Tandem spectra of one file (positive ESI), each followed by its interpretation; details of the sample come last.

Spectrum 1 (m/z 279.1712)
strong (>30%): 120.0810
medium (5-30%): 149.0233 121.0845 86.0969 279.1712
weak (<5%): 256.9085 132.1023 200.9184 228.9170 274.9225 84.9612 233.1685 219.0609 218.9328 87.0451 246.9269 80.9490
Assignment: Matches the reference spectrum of H-Phe-Leu-OH. Formula C15H22N2O3, ion [M+H]+, structure CC(C)CC(NC(=O)C(N)Cc1ccccc1)C(=O)O. Could also be Phenylalanylisoleucine (CCC(C)C(NC(=O)C(N)Cc1ccccc1)C(=O)O). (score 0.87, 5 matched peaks). tR 2.0 min.
Peak assignments: 86.0969 C5H12N+ | 120.0810 C8H10N+ | 132.1023 C6H14NO2+ | 279.1712 C15H23N2O3+ precursor

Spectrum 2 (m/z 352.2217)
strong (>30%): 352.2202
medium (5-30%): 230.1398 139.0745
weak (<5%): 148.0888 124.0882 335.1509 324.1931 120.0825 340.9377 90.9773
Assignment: C16H31N3NaO4+; most likely C16H31N3O4 as [M+Na]+. No structure assigned. Class: Polypeptides. Another ion of the same compound would help confirm this. Confidence 0.91. tR 2.3 min.
Peak assignments: 139.0745 C6H9N3O+• | 148.0888 C10H12O+• | 230.1398 C11H20NO4+ | 352.2202 C16H31N3NaO4+ precursor

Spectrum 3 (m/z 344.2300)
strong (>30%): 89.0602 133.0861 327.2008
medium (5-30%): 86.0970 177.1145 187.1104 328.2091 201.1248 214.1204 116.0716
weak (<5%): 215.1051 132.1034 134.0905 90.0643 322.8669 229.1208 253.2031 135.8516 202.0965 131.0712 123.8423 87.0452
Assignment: Composition C14H34NO8+; not identified further. Class: Organooxygen compounds. Confidence 1.00. tR 1.8 min.
Peak assignments: 89.0602 C4H9O2+ | 133.0861 C6H13O3+ | 177.1145 C11H15NO+• | 327.2008 C14H31O8+

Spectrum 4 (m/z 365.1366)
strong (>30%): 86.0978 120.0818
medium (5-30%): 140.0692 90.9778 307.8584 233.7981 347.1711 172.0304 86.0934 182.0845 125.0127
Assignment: No confident match or formula. tR 1.8 min.

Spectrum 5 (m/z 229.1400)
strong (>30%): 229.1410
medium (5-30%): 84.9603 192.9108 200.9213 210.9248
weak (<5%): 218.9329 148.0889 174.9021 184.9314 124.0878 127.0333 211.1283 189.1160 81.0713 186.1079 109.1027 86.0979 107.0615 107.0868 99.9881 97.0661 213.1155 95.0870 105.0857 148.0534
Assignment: Not annotated. tR 2.3 min.

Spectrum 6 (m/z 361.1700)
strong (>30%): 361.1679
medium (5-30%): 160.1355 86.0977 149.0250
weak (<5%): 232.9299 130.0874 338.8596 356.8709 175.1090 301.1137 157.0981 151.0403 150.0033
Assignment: Unassigned. tR 2.4 min.

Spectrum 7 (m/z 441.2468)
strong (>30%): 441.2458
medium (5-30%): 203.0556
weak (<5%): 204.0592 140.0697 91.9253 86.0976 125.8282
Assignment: C21H38NaO8+; most likely C21H38O8 as [M+Na]+. No structure assigned. Confidence 0.92. tR 2.3 min.
Peak assignments: 203.0556 C8H11O6+ | 441.2458 C21H38NaO8+ precursor
Structure candidates for C21H38O8 [M+Na]+, most likely first: CC12CCC(C(C)(C)OC3OC(CO)C(O)C(O)C3O)CC1C(C)(O)C(O)CC2, p=6% | CC(C)(O)C1CCC2(C)C(O)CCC(C)(OC3OC(CO)C(O)C(O)C3O)C2C1, p=5% | CC1(O)CCC(C(C)(C)OC2OC(CO)C(O)C(O)C2O)CC2C(CO)CCC21, p=3% | not listed, p=86%

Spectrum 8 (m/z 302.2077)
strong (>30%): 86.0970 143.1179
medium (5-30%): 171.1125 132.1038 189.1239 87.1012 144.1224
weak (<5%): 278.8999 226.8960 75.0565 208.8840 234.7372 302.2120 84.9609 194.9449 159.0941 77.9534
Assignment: C14H28N3O4+; most likely C14H27N3O4 as [M+H]+. No structure assigned. Confidence 0.99. tR 2.2 min.
Peak assignments: 86.0970 C5H12N+ | 143.1179 C7H15N2O+ | 171.1125 C8H15N2O2+ | 189.1239 C8H17N2O3+
Structure candidates for C14H27N3O4 [M+H]+, most likely first: Gly-Ile-Ile, CCC(C)C(NC(=O)C(NC(=O)CN)C(C)CC)C(=O)O, p=17% | Gly-Leu-Ile, CCC(C)C(NC(=O)C(CC(C)C)NC(=O)CN)C(=O)O, p=5% | Gly-Ile-Leu, CCC(C)C(NC(=O)CN)C(=O)NC(CC(C)C)C(=O)O, p=4% | not listed, p=74%

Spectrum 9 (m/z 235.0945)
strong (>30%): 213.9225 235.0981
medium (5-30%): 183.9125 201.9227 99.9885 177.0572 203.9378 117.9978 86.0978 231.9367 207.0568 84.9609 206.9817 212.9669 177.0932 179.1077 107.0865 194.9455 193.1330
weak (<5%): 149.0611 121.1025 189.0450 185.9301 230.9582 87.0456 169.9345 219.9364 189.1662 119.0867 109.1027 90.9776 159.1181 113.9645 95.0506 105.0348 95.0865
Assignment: No confident match or formula. tR 2.1 min.

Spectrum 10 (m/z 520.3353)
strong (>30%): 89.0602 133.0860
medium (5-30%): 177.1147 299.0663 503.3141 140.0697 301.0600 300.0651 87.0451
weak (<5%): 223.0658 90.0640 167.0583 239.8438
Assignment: Level 3: C22H46O12 | [M+NH4]+ | undecaethylene glycol or isomer | OCCOCCOCCOCCOCCOCCOCCOCCOCCOCCOCCO. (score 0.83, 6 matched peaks). tR 2.3 min.
Peak assignments: 87.0451 C4H7O2+ | 89.0602 C4H9O2+ | 133.0860 C6H13O3+ | 177.1147 C11H15NO+•

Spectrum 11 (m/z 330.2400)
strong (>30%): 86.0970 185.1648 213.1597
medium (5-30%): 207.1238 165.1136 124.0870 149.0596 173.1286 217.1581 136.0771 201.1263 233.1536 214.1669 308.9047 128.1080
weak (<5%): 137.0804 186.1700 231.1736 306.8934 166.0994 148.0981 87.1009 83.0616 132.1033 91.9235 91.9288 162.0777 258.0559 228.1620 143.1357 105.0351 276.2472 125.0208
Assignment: C16H32N3O4+; most likely C16H31N3O4 as [M+H]+. No structure assigned. Confidence 0.93. tR 1.9 min.
Peak assignments: 86.0970 C5H12N+ | 124.0870 C6H10N3+ | 128.1080 C7H14NO+ | 149.0596 C9H9O2+ | 173.1286 C8H17N2O2+ | 185.1648 C10H21N2O+ | 213.1597 C11H21N2O2+ | 217.1581 C15H21O+ | 233.1536 C15H21O2+
Structure candidates for C16H31N3O4 [M+H]+, most likely first: Ile-Val-Val, CCC(C)C(N)C(=O)NC(C(=O)NC(C(=O)O)C(C)C)C(C)C, p=23% | Leu-Val-Val, CC(C)CC(N)C(=O)NC(C(=O)NC(C(=O)O)C(C)C)C(C)C, p=12% | not listed, p=65%

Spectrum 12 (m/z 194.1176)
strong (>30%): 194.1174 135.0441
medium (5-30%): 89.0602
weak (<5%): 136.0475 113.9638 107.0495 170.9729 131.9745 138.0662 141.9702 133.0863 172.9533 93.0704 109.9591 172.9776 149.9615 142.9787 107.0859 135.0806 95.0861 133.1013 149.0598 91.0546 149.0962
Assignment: Composition C11H16NO2+; not identified further. Confidence 0.99. tR 2.2 min.
Peak assignments: 107.0495 C7H7O+ | 135.0441 C8H7O2+ | 194.1174 C11H16NO2+ precursor

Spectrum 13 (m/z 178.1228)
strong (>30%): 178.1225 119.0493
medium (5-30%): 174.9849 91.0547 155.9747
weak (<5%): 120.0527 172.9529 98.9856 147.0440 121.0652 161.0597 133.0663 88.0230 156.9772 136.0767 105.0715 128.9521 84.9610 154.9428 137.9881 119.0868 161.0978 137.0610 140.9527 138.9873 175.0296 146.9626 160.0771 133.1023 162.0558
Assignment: Composition C11H16NO+; not identified further. Confidence 1.00. tR 1.7 min.
Peak assignments: 91.0547 C7H7+ | 119.0493 C8H7O+ | 121.0652 C8H9O+ | 178.1225 C11H16NO+ precursor

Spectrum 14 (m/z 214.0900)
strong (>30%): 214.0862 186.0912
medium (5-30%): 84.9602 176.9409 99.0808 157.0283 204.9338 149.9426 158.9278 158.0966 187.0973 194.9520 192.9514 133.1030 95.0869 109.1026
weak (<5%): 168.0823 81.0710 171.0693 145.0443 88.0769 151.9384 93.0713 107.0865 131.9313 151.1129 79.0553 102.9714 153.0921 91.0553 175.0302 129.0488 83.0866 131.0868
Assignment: Not annotated. tR 2.7 min.

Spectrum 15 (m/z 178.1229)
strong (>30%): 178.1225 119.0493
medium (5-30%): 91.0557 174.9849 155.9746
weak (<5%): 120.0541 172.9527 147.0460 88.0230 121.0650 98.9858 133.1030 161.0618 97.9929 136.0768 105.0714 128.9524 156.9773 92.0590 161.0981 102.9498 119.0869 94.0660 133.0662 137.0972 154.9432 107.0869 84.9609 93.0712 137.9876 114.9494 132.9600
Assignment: Composition C11H16NO+; not identified further. Confidence 1.00. tR 2.4 min.
Peak assignments: 119.0493 C8H7O+ | 121.0650 C8H9O+ | 178.1225 C11H16NO+ precursor

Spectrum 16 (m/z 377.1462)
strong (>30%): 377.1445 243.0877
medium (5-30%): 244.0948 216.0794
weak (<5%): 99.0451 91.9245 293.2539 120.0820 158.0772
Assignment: [M+H]+ of C17H20N4O6: Riboflavin, Cc1cc2nc3c(=O)[nH]c(=O)nc-3n(CC(O)C(O)C(O)CO)c2cc1C. Class: Pteridines and derivatives. Confidence 0.92. tR 2.0 min.
Peak assignments: 99.0451 C5H7O2+ | 377.1445 C17H21N4O6+ precursor
Structure candidates for C17H20N4O6 [M+H]+, most likely first: Riboflavin, Cc1cc2nc3c(=O)[nH]c(=O)nc-3n(CC(O)C(O)C(O)CO)c2cc1C, p=92% | not listed, p=8%

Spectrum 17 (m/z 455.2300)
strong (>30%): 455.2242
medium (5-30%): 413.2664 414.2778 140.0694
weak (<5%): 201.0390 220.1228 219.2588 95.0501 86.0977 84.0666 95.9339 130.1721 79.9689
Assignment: Not annotated. tR 2.6 min.

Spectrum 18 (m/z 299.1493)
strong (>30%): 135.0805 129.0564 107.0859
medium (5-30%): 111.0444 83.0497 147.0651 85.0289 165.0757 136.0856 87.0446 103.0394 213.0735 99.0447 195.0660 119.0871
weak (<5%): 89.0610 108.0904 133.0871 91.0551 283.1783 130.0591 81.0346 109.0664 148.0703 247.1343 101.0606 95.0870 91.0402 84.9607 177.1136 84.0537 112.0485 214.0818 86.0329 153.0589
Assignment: C15H23O6+; most likely C15H22O6 as [M+H]+. No structure assigned. Confidence 0.97. tR 2.6 min.
Peak assignments: 83.0497 C5H7O+ | 85.0289 C4H5O2+ | 87.0446 C4H7O2+ | 99.0447 C5H7O2+ | 103.0394 C4H7O3+ | 107.0859 C8H11+ | 111.0444 C6H7O2+ | 135.0805 C9H11O+ | 147.0651 C6H11O4+ | 165.0757 C6H13O5+ | 195.0660 C10H11O4+
Structure candidates for C15H22O6 [M+H]+, most likely first: Cc1ccc(C2OCC(O)C(C(O)C(O)CO)O2)cc1C, p=17% | Cc1ccc(C2OC(CO)C(O)C(C(O)CO)O2)cc1C, p=8% | Cc1ccc(C2OCC(O)C(C(O)C(O)CO)O2)c(C)c1, p=6% | not listed, p=69%

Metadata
Source given for the study: Homo sapiens
Acquired on: Q Exactive
Preparation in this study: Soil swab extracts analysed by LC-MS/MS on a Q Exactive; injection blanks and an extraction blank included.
Setting: pine forest
Health: pre rupture
Treatment: corpse decomposition
Material: soil beneath corpse left hip
Time: 2 days since placement
Data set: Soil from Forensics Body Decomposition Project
Tags: Corpse, Swab, Decomposition
